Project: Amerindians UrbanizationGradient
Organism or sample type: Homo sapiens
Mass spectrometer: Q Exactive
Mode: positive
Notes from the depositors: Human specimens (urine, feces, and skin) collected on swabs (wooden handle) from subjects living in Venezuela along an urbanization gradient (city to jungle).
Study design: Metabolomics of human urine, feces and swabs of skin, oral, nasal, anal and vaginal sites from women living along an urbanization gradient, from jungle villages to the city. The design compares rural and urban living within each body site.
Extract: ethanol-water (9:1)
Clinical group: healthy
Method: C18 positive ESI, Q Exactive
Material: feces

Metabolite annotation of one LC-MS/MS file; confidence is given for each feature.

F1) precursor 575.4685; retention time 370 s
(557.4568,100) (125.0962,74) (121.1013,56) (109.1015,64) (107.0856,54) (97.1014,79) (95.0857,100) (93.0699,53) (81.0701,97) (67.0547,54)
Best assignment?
Ion formula probably C36H63O5+. (p = 0.90).
Assigned peaks: 557.4568 C36H61O4+ (H2O lost); 125.0962 C8H13O+; 109.1015 C8H13+; 107.0856 C8H11+; 97.1014 C7H13+; 95.0857 C7H11+; 93.0699 C7H9+; 81.0701 C6H9+; 67.0547 C5H7+

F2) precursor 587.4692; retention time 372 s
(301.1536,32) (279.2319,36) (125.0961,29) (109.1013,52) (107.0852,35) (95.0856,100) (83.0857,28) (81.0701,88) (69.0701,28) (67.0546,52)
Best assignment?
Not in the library, but it fragments like DG 36:6 offset by -26.0157 = -C2H2. Ion C37H63O5+, neutral C37H62O5. The formula is firmer than the structure.
Assigned peaks: 109.1013 C8H13+; 107.0852 C8H11+; 95.0856 C7H11+; 83.0857 C6H11+; 81.0701 C6H9+; 69.0701 C5H9+; 67.0546 C5H7+

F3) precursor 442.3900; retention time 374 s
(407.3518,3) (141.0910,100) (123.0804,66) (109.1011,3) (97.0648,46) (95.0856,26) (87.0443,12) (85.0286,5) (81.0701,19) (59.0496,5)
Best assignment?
Likely formula C26H48O4 ([M+NH4]+, ion C26H52NO4+). (p = 0.94).
Assigned peaks: 141.0910 C8H13O2+; 123.0804 C8H11O+; 97.0648 C6H9O+; 95.0856 C7H11+; 87.0443 C4H7O2+; 85.0286 C4H5O2+; 81.0701 C6H9+; 59.0496 C3H7O+
